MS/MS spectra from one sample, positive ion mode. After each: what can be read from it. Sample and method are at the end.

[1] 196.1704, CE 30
196.170	100	C12H22NO+ (precursor)
95.086	1	C7H11+
84.045	1	C4H6NO+
81.070	1	C6H9+
Assignment: Ion formula C12H22NO+; adduct and structure open. Confidence 1.00. tR 2.8 min.

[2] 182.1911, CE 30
182.191	100	C12H24N+ (precursor)
139.124	4
123.873	1
100.112	11	C6H14N+ (C6H10 lost)
83.086	6	C6H11+ (C6H13N lost)
Assignment: Ion formula C12H24N+; adduct and structure open. Confidence 1.00. tR 2.8 min.

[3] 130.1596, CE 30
130.160	100	C8H20N+ (precursor)
88.112	78	C5H14N+ (C3H6 lost)
86.097	2
74.097	4	C4H12N+ (C4H8 lost)
Assignment: Ion formula C8H20N+; adduct and structure open. Likely class: Organonitrogen compounds. Confidence 1.00. tR 2.8 min.

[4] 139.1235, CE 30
139.123	100	C8H15N2+ (precursor)
122.043	2
111.092	6	C6H11N2+ (C2H4 lost)
110.085	3
98.097	4	C6H12N+ (C2H3N lost)
97.076	4	C5H9N2+ (C3H6 lost)
83.060	2	C4H7N2+ (C4H8 lost)
Assignment: Ion formula C8H15N2+; adduct and structure open. Confidence 0.99. tR 2.8 min.

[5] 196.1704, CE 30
196.170	100	C12H22NO+ (precursor)
95.086	1	C7H11+
84.045	1	C4H6NO+
81.070	1	C6H9+
Assignment: Ion formula C12H22NO+; adduct and structure open. Confidence 1.00. tR 2.8 min.

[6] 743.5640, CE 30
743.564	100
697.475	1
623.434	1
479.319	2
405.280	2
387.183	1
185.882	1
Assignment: No confident match or formula. tR 2.8 min.

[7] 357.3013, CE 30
339.291	87	C21H39O3+ (H2O lost)
265.254	100	C18H33O+ (C3H8O3 lost)
247.243	90	C18H31+
135.117	74	C10H15+
121.102	79	C9H13+
109.102	44	C8H13+
97.102	36	C7H13+
95.086	66	C7H11+
83.086	54	C6H11+
81.070	55	C6H9+
Assignment: [M+H]+ of MG 18:1, C21H40O4; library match, given at the level the spectrum supports. Compound class: monoacylglycerol. tR 2.9 min.

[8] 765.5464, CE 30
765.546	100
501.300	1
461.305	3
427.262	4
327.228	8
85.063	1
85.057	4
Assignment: Unassigned. tR 2.9 min.

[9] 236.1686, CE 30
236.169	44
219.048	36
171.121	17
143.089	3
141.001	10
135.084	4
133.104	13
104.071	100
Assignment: No annotation. tR 2.9 min.

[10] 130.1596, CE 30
130.160	100	C8H20N+ (precursor)
88.112	77	C5H14N+ (C3H6 lost)
74.097	5	C4H12N+ (C4H8 lost)
Assignment: Ion formula C8H20N+; adduct and structure open. Likely class: Organonitrogen compounds. Confidence 1.00. tR 2.9 min.

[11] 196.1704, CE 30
196.170	100	C12H22NO+ (precursor)
95.086	1	C7H11+
84.045	1	C4H6NO+
81.070	1	C6H9+
Assignment: Ion formula C12H22NO+; adduct and structure open. Confidence 1.00. tR 2.9 min.

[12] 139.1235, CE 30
139.123	100	C8H15N2+ (precursor)
111.092	8	C6H11N2+ (C2H4 lost)
110.084	4
98.096	8	C6H12N+ (C2H3N lost)
75.090	2
Assignment: Ion formula C8H15N2+; adduct and structure open. Confidence 1.00. tR 2.9 min.

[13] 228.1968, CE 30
228.197	18	C13H26NO2+ (precursor)
193.160	40	C13H21O+ (H2O + NH3 lost)
175.149	76	C13H19+ (2 H2O + NH3 lost)
133.102	18	C10H13+ (C3H13NO2 lost)
119.086	17	C9H11+
109.102	59	C8H13+
97.102	27	C7H13+
95.086	100	C7H11+
83.086	42	C6H11+
81.070	40	C6H9+
Assignment: Ion formula C13H26NO2+; adduct and structure open. Likely class: Fatty Acyls. Confidence 1.00. tR 2.9 min.

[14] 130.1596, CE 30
130.160	100	C8H20N+ (precursor)
88.112	77	C5H14N+ (C3H6 lost)
86.097	2
74.097	4	C4H12N+ (C4H8 lost)
Assignment: Ion formula C8H20N+; adduct and structure open. Likely class: Organonitrogen compounds. Confidence 1.00. tR 2.9 min.

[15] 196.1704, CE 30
196.170	100	C12H22NO+ (precursor)
95.086	1	C7H11+
84.045	1	C4H6NO+
81.070	1	C6H9+
Assignment: Ion formula C12H22NO+; adduct and structure open. Confidence 1.00. tR 2.9 min.

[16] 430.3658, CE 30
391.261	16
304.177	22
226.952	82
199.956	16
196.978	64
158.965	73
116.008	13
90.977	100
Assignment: Not annotated. tR 2.9 min.

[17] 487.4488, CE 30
102.128	100	C6H16N+
85.101	10	C6H13+
Assignment: Formula only (level 4): ion C28H59N2O4+; adduct uncertain. tR 2.9 min.

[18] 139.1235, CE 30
139.123	100	C8H15N2+ (precursor)
124.100	2
111.092	8	C6H11N2+ (C2H4 lost)
110.084	3
108.894	2
98.097	8	C6H12N+ (C2H3N lost)
97.076	4	C5H9N2+ (C3H6 lost)
Assignment: Ion formula C8H15N2+; adduct and structure open. Confidence 1.00. tR 2.9 min.

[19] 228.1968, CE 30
228.197	20	C13H26NO2+ (precursor)
193.159	45	C13H21O+ (H2O + NH3 lost)
175.149	84	C13H19+ (2 H2O + NH3 lost)
133.102	21	C10H13+ (C3H13NO2 lost)
119.086	16	C9H11+
109.102	66	C8H13+
97.101	30	C7H13+
95.086	100	C7H11+
83.086	46	C6H11+
81.070	43	C6H9+
Assignment: Ion formula C13H26NO2+; adduct and structure open. Likely class: Fatty Acyls. Confidence 1.00. tR 2.9 min.

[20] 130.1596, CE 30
130.160	100	C8H20N+ (precursor)
88.112	83	C5H14N+ (C3H6 lost)
86.097	3
74.097	5	C4H12N+ (C4H8 lost)
Assignment: Ion formula C8H20N+; adduct and structure open. Likely class: Organonitrogen compounds. Confidence 1.00. tR 2.9 min.

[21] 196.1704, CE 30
196.170	100	C12H22NO+ (precursor)
95.086	1	C7H11+
84.045	1	C4H6NO+
81.070	1	C6H9+
Assignment: Ion formula C12H22NO+; adduct and structure open. Confidence 1.00. tR 3.0 min.

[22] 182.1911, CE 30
182.191	100	C12H24N+ (precursor)
158.975	1
157.187	1
139.124	2
100.113	12	C6H14N+ (C6H10 lost)
88.012	1
83.086	6	C6H11+ (C6H13N lost)
Assignment: Ion formula C12H24N+; adduct and structure open. Confidence 1.00. tR 3.0 min.

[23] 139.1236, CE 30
139.124	100	C8H15N2+ (precursor)
111.092	7	C6H11N2+ (C2H4 lost)
110.084	6
102.102	1
98.097	3	C6H12N+ (C2H3N lost)
97.076	2	C5H9N2+ (C3H6 lost)
Assignment: Ion formula C8H15N2+; adduct and structure open. Confidence 1.00. tR 3.0 min.

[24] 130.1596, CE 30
130.160	100	C8H20N+ (precursor)
88.112	77	C5H14N+ (C3H6 lost)
86.097	3
74.097	3	C4H12N+ (C4H8 lost)
Assignment: Ion formula C8H20N+; adduct and structure open. Likely class: Organonitrogen compounds. Confidence 1.00. tR 3.0 min.

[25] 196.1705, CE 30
196.170	100	C12H22NO+ (precursor)
95.086	1	C7H11+
84.045	1	C4H6NO+
81.070	1	C6H9+
Assignment: Ion formula C12H22NO+; adduct and structure open. Confidence 1.00. tR 3.0 min.

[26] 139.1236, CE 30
139.123	100	C8H15N2+ (precursor)
111.092	4	C6H11N2+ (C2H4 lost)
110.084	3
98.097	3	C6H12N+ (C2H3N lost)
97.076	3	C5H9N2+ (C3H6 lost)
83.061	3	C4H7N2+ (C4H8 lost)
Assignment: Ion formula C8H15N2+; adduct and structure open. Confidence 0.99. tR 3.0 min.

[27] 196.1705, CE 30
196.170	100	C12H22NO+ (precursor)
95.086	1	C7H11+
84.045	1	C4H6NO+
81.070	1	C6H9+
Assignment: Ion formula C12H22NO+; adduct and structure open. Confidence 1.00. tR 3.0 min.

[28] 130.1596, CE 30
130.160	100	C8H20N+ (precursor)
88.112	80	C5H14N+ (C3H6 lost)
86.097	2
74.097	4	C4H12N+ (C4H8 lost)
Assignment: Ion formula C8H20N+; adduct and structure open. Likely class: Organonitrogen compounds. Confidence 1.00. tR 3.0 min.

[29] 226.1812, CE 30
226.181	66	C13H24NO2+ (precursor)
209.154	44	C13H21O2+ (NH3 lost)
191.143	36	C13H19O+ (H2O + NH3 lost)
173.133	100	C13H17+ (2 H2O + NH3 lost)
163.149	48	C12H19+ (CH5NO2 lost)
131.086	40	C10H11+ (C3H13NO2 lost)
107.086	58	C8H11+
95.086	96	C7H11+
93.070	40	C7H9+
81.070	94	C6H9+
Assignment: Level 3: related to the [M+H-H2O]+ ion of Brassylic acid, O=C(O)CCCCCCCCCCCC(=O)O, with +HN -O (-0.9840 Da). That gives C13H24NO2+. Suggests O replaced by NH (such as acid to amide). Treat the relationship as a lead only. tR 3.1 min.

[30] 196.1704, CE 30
196.170	100	C12H22NO+ (precursor)
95.085	1	C7H11+
84.045	1	C4H6NO+
81.070	1	C6H9+
Assignment: Ion formula C12H22NO+; adduct and structure open. Confidence 1.00. tR 3.1 min.

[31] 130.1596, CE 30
130.160	100	C8H20N+ (precursor)
88.112	75	C5H14N+ (C3H6 lost)
86.097	3
74.097	4	C4H12N+ (C4H8 lost)
Assignment: Ion formula C8H20N+; adduct and structure open. Likely class: Organonitrogen compounds. Confidence 1.00. tR 3.1 min.

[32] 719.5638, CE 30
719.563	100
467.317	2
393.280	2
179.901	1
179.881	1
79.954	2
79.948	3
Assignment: No annotation. tR 3.1 min.

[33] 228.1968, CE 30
228.197	26	C13H26NO2+ (precursor)
211.170	17	C13H23O2+ (NH3 lost)
193.159	38	C13H21O+ (H2O + NH3 lost)
175.149	80	C13H19+ (2 H2O + NH3 lost)
133.102	20	C10H13+ (C3H13NO2 lost)
109.102	71	C8H13+
97.102	33	C7H13+
95.086	100	C7H11+
83.086	38	C6H11+
81.070	36	C6H9+
Assignment: Ion formula C13H26NO2+; adduct and structure open. Likely class: Fatty Acyls. Confidence 1.00. tR 3.1 min.

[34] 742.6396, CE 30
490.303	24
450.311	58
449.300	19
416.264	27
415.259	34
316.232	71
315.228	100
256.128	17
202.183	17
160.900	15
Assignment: Unassigned. tR 3.1 min.

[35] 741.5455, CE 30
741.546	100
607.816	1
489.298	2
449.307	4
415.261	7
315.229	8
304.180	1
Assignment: No annotation. tR 3.1 min.

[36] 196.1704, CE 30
196.170	100	C12H22NO+ (precursor)
178.159	1	C12H20N+ (H2O lost)
95.086	1	C7H11+
84.045	1	C4H6NO+
81.070	1	C6H9+
Assignment: Ion formula C12H22NO+; adduct and structure open. Confidence 0.99. tR 3.1 min.

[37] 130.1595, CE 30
130.160	100	C8H20N+ (precursor)
88.112	79	C5H14N+ (C3H6 lost)
74.097	5	C4H12N+ (C4H8 lost)
Assignment: Ion formula C8H20N+; adduct and structure open. Likely class: Organonitrogen compounds. Confidence 1.00. tR 3.1 min.

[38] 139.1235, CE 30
139.124	100	C8H15N2+ (precursor)
111.092	4	C6H11N2+ (C2H4 lost)
110.084	4
98.097	8	C6H12N+ (C2H3N lost)
97.076	2	C5H9N2+ (C3H6 lost)
83.060	2	C4H7N2+ (C4H8 lost)
70.065	1	C4H8N+ (C4H7N lost)
Assignment: Ion formula C8H15N2+; adduct and structure open. Confidence 1.00. tR 3.1 min.

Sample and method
Organism: Homo sapiens
Instrument: Thermo Q Exactive Plus Orbitrap
Sample metadata: time: time point 16; material: jejunum lumen supernatant; method: CSH, positive mode; factor: Time point 16
Title: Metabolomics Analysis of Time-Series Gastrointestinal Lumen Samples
